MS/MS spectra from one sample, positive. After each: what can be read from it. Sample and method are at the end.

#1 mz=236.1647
#1 96.081:1% C6H10N+
#2 105.033:1% C7H5O+
#3 114.091:4% C6H12NO+
#4 119.085:1% C9H11+
#5 152.107:1% C9H14NO+ (C5H8O lost)
#6 190.122:2% C12H16NO+ (C2H6O lost)
#7 190.159:1% C13H20N+ (CH2O2 lost)
#8 194.154:1% C12H20NO+ (C2H2O lost)
#9 208.169:1% C13H22NO+ (CO lost)
#10 218.118:2%
#11 218.154:22% C14H20NO+ (H2O lost)
#12 219.113:1%
#13 236.164:100% precursor
Identity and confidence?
Ion formula C14H22NO2+; adduct and structure open. Confidence 1.00. Elutes at 234 s.

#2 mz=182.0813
#1 108.081:4% C7H10N+ (C2H2O3 lost)
#2 122.060:8% C7H8NO+ (C2H4O2 lost)
#3 124.076:7% C7H10NO+ (C2H2O2 lost)
#4 136.075:13% C8H10NO+ (CH2O2 lost)
#5 136.112:4%
#6 137.096:4%
#7 141.113:7%
#8 154.086:11% C8H12NO2+ (CO lost)
#9 164.070:100% C9H10NO2+ (H2O lost)
#10 164.106:13%
#11 182.081:77% precursor
What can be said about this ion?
C9H12NO3+; most likely C9H11NO3 as [M+H]+. No structure assigned. Confidence 0.79. Elutes at 235 s.

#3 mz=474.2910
#1 87.044:23% C4H7O2+
#2 89.060:62% C4H9O2+
#3 103.039:100% C4H7O3+
#4 103.075:4% C5H11O2+
#5 131.070:12% C6H11O3+
#6 133.086:59% C6H13O3+
#7 147.065:15% C6H11O4+
#8 163.096:5% C7H15O4+
#9 175.096:9% C8H15O4+
#10 177.112:24% C8H17O4+
#11 191.091:8% C8H15O5+
#12 207.122:7% C9H19O5+
#13 221.138:5% C10H21O5+
#14 235.118:10% C10H19O6+
#15 429.233:43% C18H37O11+ (C2H7N lost)
#16 474.292:30% precursor
Identity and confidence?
C20H44NO11+; most likely C20H40O11 as [M+NH4]+. No structure assigned. Confidence 0.98. Elutes at 236 s.
Chance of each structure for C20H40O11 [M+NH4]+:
  CCOC(=O)COCCOCCOCCOCCOCCOCCOCCOCCO (in silico) (0.19)
  not listed (0.81)

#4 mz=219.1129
#1 159.092:85% C10H11N2+ (C2H4O2 lost)
#2 160.076:100% C10H10NO+ (C2H5NO lost)
#3 177.102:48% C10H13N2O+ (C2H2O lost)
#4 201.066:4%
#5 201.102:23% C12H13N2O+ (H2O lost)
#6 219.113:46% precursor
Annotation?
C12H15N2O2+; most likely C12H14N2O2 as [M+H]+. No structure assigned. Class: Indoles and derivatives. Confidence 1.00. Elutes at 236 s.
Chance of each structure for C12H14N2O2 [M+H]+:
  N-Acetylserotonin, CC(=O)NCCc1c[nH]c2ccc(O)cc12 (0.11)
  3a-acetoxyl-1,2,3,3a,8,8a-hexahydropyrrolo-[2,3-b]indol, CC(=O)OC12CCNC1Nc1ccccc12 (0.03)
  not listed (0.86)

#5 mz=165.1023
#1 124.076:67% C7H10NO+ (C2H3N lost)
#2 147.091:89% C9H11N2+ (H2O lost)
#3 152.070:60%
#4 165.102:100% precursor
Best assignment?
Ion formula C9H13N2O+; adduct and structure open. Class: Pyridines and derivatives. Confidence 1.00. Elutes at 238 s.

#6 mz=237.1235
#1 96.044:3% C5H6NO+
#2 98.060:10% C5H8NO+
#3 103.075:2% C5H11O2+
#4 105.070:2% C8H9+
#5 121.101:3% C9H13+
#6 124.076:3% C7H10NO+
#7 140.070:12% C7H10NO2+ (C5H7NO lost)
#8 151.075:4% C9H11O2+ (C3H6N2O lost)
#9 164.107:37% C10H14NO+ (C2H3NO2 lost)
#10 166.123:6% C10H16NO+ (C2HNO2 lost)
#11 172.978:5%
#12 173.095:2%
#13 177.091:3% C11H13O2+ (CH4N2O lost)
#14 178.122:2% C11H16NO+ (CHNO2 lost)
#15 191.105:2%
#16 192.102:33% C11H14NO2+ (CH3NO lost)
#17 196.097:2% C10H14NO3+ (C2H3N lost)
#18 196.133:4%
#19 209.128:2% C11H17N2O2+ (CO lost)
#20 219.114:4%
#21 220.097:5% C12H14NO3+ (NH3 lost)
#22 237.124:100% precursor
Annotation?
Ion formula C12H17N2O3+; adduct and structure open. Confidence 1.00. Elutes at 241 s.

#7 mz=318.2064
#1 161.096:3% C11H13O+
#2 203.107:2% C13H15O2+
#3 221.117:2% C13H17O3+ (C6H11N lost)
#4 230.154:3% C15H20NO+ (C4H8O2 lost)
#5 244.169:10% C16H22NO+ (C3H6O2 lost)
#6 245.177:39% C16H23NO+•
#7 274.215:5% C18H28NO+ (CO2 lost)
#8 277.152:2%
#9 300.132:2%
#10 318.206:100% precursor
Annotation?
Ion formula C19H28NO3+; adduct and structure open. Confidence 1.00. Elutes at 243 s.

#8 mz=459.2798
#1 87.044:7% C4H7O2+
#2 89.060:100% C4H9O2+
#3 133.086:54% C6H13O3+
#4 177.112:12% C8H17O4+
What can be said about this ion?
Ion formula C20H43O11+; adduct and structure open. Class: Organooxygen compounds. Confidence 0.99. Elutes at 245 s.

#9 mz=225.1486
#1 105.070:12% C8H9+
#2 107.086:20% C8H11+
#3 109.065:24% C7H9O+
#4 119.085:25% C9H11+
#5 121.101:15% C9H13+
#6 123.080:18% C8H11O+
#7 133.065:16%
#8 137.096:17% C9H13O+ (C4H8O2 lost)
#9 141.091:15% C8H13O2+ (C5H8O lost)
#10 147.117:49% C11H15+ (C2H6O3 lost)
#11 149.096:21% C10H13O+ (C3H8O2 lost)
#12 151.075:14% C9H11O2+ (C4H10O lost)
#13 153.127:13% C10H17O+ (C3H4O2 lost)
#14 161.132:22% C12H17+ (CH2O2 + H2O lost)
#15 165.127:100% C11H17O+ (C2H4O2 lost)
#16 171.116:15% C13H15+ (3 H2O lost)
#17 180.102:14%
#18 189.127:67% C13H17O+ (2 H2O lost)
#19 207.089:25%
#20 207.137:35% C13H19O2+ (H2O lost)
#21 208.096:12%
#22 225.149:14% precursor
Which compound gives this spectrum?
Ion formula C13H21O3+; adduct and structure open. Confidence 1.00. Elutes at 246 s.

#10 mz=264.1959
#1 93.070:1% C7H9+
#2 96.081:2% C6H10N+
#3 98.096:4% C6H12N+
#4 107.085:4% C8H11+
#5 121.101:10% C9H13+
#6 123.116:2% C9H15+
#7 124.112:5% C8H14N+
#8 136.076:1% C8H10NO+
#9 149.096:3% C10H13O+
#10 167.106:2% C10H15O2+ (C6H11N lost)
#11 176.107:1% C11H14NO+ (C5H12O lost)
#12 204.102:1%
#13 212.070:1%
#14 218.118:1%
#15 218.154:1% C14H20NO+ (C2H6O lost)
#16 219.115:1%
#17 220.205:2% C15H26N+ (CO2 lost)
#18 223.144:1%
#19 246.112:3%
#20 246.149:1%
#21 246.185:5% C16H24NO+ (H2O lost)
#22 264.196:100% precursor
What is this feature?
Ion formula C16H26NO2+; adduct and structure open. Confidence 1.00. Elutes at 246 s.

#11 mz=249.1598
#1 84.960:3%
#2 95.049:2% C6H7O+
#3 143.997:2%
#4 161.096:3% C11H13O+ (C3H8N2O lost)
#5 176.107:3% C11H14NO+ (C3H7NO lost)
#6 188.107:2% C12H14NO+ (C2H7NO lost)
#7 189.091:2% C12H13O2+ (C2H8N2 lost)
#8 203.155:5%
#9 204.102:2% C12H14NO2+ (C2H7N lost)
#10 204.138:3% C13H18NO+ (CH3NO lost)
#11 216.126:2%
#12 227.104:4%
#13 231.150:48% C14H19N2O+ (H2O lost)
#14 232.097:2%
#15 249.160:100% precursor
Which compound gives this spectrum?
Ion formula C14H21N2O2+; adduct and structure open. Confidence 0.97. Elutes at 246 s.

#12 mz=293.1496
#1 97.065:6% C6H9O+
#2 124.076:11% C7H10NO+
#3 136.076:6% C8H10NO+
#4 138.091:10% C8H12NO+
#5 151.075:5% C9H11O2+
#6 159.117:5% C12H15+
#7 164.107:11% C10H14NO+
#8 187.112:6% C13H15O+
#9 204.138:6% C13H18NO+ (C2H3NO3 lost)
#10 229.134:7% C14H17N2O+ (CH2O2 + H2O lost)
#11 230.117:11% C14H16NO2+ (CH5NO2 lost)
#12 237.112:7% C13H17O4+ (C2H4N2 lost)
#13 242.104:5%
#14 247.144:12% C14H19N2O2+ (CH2O2 lost)
#15 248.128:16% C14H18NO3+ (CH3NO lost)
#16 252.124:7% C13H18NO4+ (C2H3N lost)
#17 257.129:53% C15H17N2O2+ (2 H2O lost)
#18 258.113:7% C15H16NO3+ (H2O + NH3 lost)
#19 275.139:61% C15H19N2O3+ (H2O lost)
#20 275.171:6%
#21 276.122:24% C15H18NO4+ (NH3 lost)
#22 293.149:100% precursor
What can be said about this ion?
Ion formula C15H21N2O4+; adduct and structure open. Confidence 1.00. Elutes at 247 s.
Chance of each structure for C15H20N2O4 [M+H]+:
  Bripiodionen, CC(C)C1OC(=C2C(=O)C(CC(N)=O)N=C2O)C=CC1C (0.08)
  Epiderstatin, CC1CC(C)C(O)=NC1=CC(=O)CC1CC(=O)N=C(O)C1 (0.04)
  not listed (0.88)

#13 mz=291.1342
#1 93.070:5% C7H9+
#2 95.049:6% C6H7O+
#3 107.085:5% C8H11+
#4 113.059:5% C6H9O2+
#5 124.076:100% C7H10NO+
#6 126.055:13% C6H8NO2+
#7 130.050:5% C5H8NO3+
#8 145.101:5% C11H13+
#9 161.096:5% C11H13O+
#10 168.065:19% C8H10NO3+
#11 202.123:5% C13H16NO+ (C2H3NO3 lost)
#12 228.102:5% C14H14NO2+ (CH5NO2 lost)
#13 243.043:7%
#14 245.127:8% C14H17N2O2+ (CH2O2 lost)
#15 246.112:10% C14H16NO3+ (CH3NO lost)
#16 250.143:8%
#17 255.111:5%
#18 255.158:5%
#19 273.122:21%
#20 273.157:11%
#21 274.105:10%
#22 291.133:86% precursor
Best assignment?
Ion formula C15H19N2O4+; adduct and structure open. Confidence 0.99. Elutes at 247 s.

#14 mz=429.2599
#1 103.039:8% C4H7O3+
#2 107.085:4% C8H11+
#3 119.085:4% C9H11+
#4 124.076:8% C7H10NO+
#5 147.117:9% C11H15+
#6 148.076:8% C9H10NO+
#7 166.086:17% C9H12NO2+
#8 175.112:6% C12H15O+
#9 184.097:5% C9H14NO3+
#10 192.138:7% C12H18NO+
#11 202.108:5% C9H16NO4+
#12 375.227:14% C21H31N2O4+ (3 H2O lost)
#13 393.239:48% C21H33N2O5+ (2 H2O lost)
#14 411.249:100% C21H35N2O6+ (H2O lost)
#15 429.260:32% precursor
Identity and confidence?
C21H37N2O7+; most likely C21H36N2O7 as [M+H]+. No structure assigned. Confidence 0.97. Elutes at 248 s.

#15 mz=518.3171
#1 87.044:21% C4H7O2+
#2 89.060:62% C4H9O2+
#3 103.039:100% C4H7O3+
#4 131.070:9% C6H11O3+
#5 133.086:61% C6H13O3+
#6 147.065:15% C6H11O4+
#7 175.097:6% C8H15O4+
#8 177.112:21% C8H17O4+
#9 191.092:7% C8H15O5+
#10 207.122:6% C9H19O5+
#11 235.118:8% C10H19O6+
#12 427.252:5%
#13 473.259:26% C20H41O12+ (C2H7N lost)
#14 518.321:24% precursor
What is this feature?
C22H48NO12+; most likely C22H44O12 as [M+NH4]+. No structure assigned. Class: Carboxylic acids and derivatives. Confidence 0.94. Elutes at 250 s.
Chance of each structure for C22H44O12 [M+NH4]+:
  CCOC(=O)COCCOCCOCCOCCOCCOCCOCCOCCOCCO (in silico) (0.20)
  COC(=O)CCOCCOCCOCCOCCOCCOCCOCCOCCOCCO (0.03)
  not listed (0.77)

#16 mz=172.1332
#1 83.086:4% C6H11+ (C3H7NO2 lost)
#2 95.085:6% C7H11+ (C2H7NO2 lost)
#3 109.101:100% C8H13+ (CH5NO2 lost)
#4 119.085:7% C9H11+ (2 H2O + NH3 lost)
#5 137.096:6% C9H13O+ (H2O + NH3 lost)
#6 155.106:15% C9H15O2+ (NH3 lost)
#7 172.133:5% precursor
Best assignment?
C9H18NO2+; most likely C9H14O2 as [M+NH4]+. No structure assigned. Confidence 0.83. Elutes at 251 s.

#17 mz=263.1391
#1 84.044:5% C4H6NO+
#2 126.055:25% C6H8NO2+
#3 164.070:5% C9H10NO2+ (C5H9NO lost)
#4 204.102:11% C12H14NO2+ (C2H5NO lost)
#5 221.128:7% C12H17N2O2+ (C2H2O lost)
#6 222.112:100% C12H16NO3+ (C2H3N lost)
#7 245.128:15% C14H17N2O2+ (H2O lost)
#8 246.112:12% C14H16NO3+ (NH3 lost)
#9 263.138:34% precursor
What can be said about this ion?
Ion formula C14H19N2O3+; adduct and structure open. Confidence 0.99. Elutes at 252 s.

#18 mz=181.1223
#1 81.070:8% C6H9+
#2 83.049:29% C5H7O+ (C6H10O lost)
#3 93.070:19% C7H9+ (C4H8O2 lost)
#4 95.049:15% C6H7O+ (C5H10O lost)
#5 95.085:8% C7H11+ (C4H6O2 lost)
#6 97.065:16% C6H9O+ (C5H8O lost)
#7 97.991:13%
#8 107.085:14% C8H11+ (C3H6O2 lost)
#9 116.002:7%
#10 121.065:10% C8H9O+ (C3H8O lost)
#11 121.101:23% C9H13+ (C2H4O2 lost)
#12 123.080:17% C8H11O+ (C3H6O lost)
#13 125.060:100% C7H9O2+ (C4H8 lost)
#14 135.080:12% C9H11O+ (C2H6O lost)
#15 135.117:8% C10H15+ (CH2O2 lost)
#16 139.111:15% C9H15O+ (C2H2O lost)
#17 140.107:11%
#18 145.101:12% C11H13+ (2 H2O lost)
#19 163.075:11%
#20 163.111:100% C11H15O+ (H2O lost)
#21 164.070:32%
#22 181.121:64% precursor
What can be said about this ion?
Ion formula C11H17O2+; adduct and structure open. Confidence 1.00. Elutes at 253 s.

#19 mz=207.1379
#1 95.085:100% C7H11+
#2 105.070:16% C8H9+
#3 107.086:15% C8H11+
#4 109.065:15% C7H9O+ (C6H10O lost)
#5 119.085:29% C9H11+ (C4H8O2 lost)
#6 121.101:17% C9H13+ (C4H6O2 lost)
#7 122.060:18%
#8 123.080:48% C8H11O+ (C5H8O lost)
#9 135.117:15% C10H15+ (C3H4O2 lost)
#10 146.060:24%
#11 147.080:14% C10H11O+ (C3H8O lost)
#12 147.117:28% C11H15+ (C2H4O2 lost)
#13 149.096:46% C10H13O+ (C3H6O lost)
#14 161.096:14% C11H13O+ (C2H6O lost)
#15 161.132:19% C12H17+ (CH2O2 lost)
#16 162.091:25%
#17 165.127:16% C11H17O+ (C2H2O lost)
#18 189.103:52%
#19 189.127:19% C13H17O+ (H2O lost)
#20 189.139:14%
#21 190.086:91%
#22 207.138:60% precursor
What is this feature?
Ion formula C13H19O2+; adduct and structure open. Confidence 1.00. Elutes at 255 s.

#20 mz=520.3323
#1 87.044:10% C4H7O2+
#2 89.060:100% C4H9O2+ (piece *CCOCCO)
#3 133.086:76% C6H13O3+ (piece *CCOCCOCCO)
#4 177.112:23% C8H17O4+ (piece *CCOCCOCCOCCO)
#5 221.138:4% C10H21O5+ (piece *CCOCCOCCOCCOCCO)
#6 503.306:15% C22H47O12+ (NH3 lost)
Best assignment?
Neutral formula C22H46O12 ([M+NH4]+); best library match undecaethylene glycol, SMILES OCCOCCOCCOCCOCCOCCOCCOCCOCCOCCOCCO. Belongs to Organic oxygen compounds > Organooxygen compounds. Elutes at 256 s.

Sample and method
Source given for the study: environmental samples
Instrument: Q Exactive
Preparation in this study: PPL solid-phase extraction of seawater DOM acidified to different pH; non-targeted LC-MS/MS on Q Exactive.
Study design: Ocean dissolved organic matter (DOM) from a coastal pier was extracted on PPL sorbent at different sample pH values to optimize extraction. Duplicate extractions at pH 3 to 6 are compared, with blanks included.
Setting: coastal pier, seawater
Material: seawater dissolved organic matter
Extract: PPL solid-phase extraction at pH 4
Treatment: sample pH 4 before extraction
Dataset: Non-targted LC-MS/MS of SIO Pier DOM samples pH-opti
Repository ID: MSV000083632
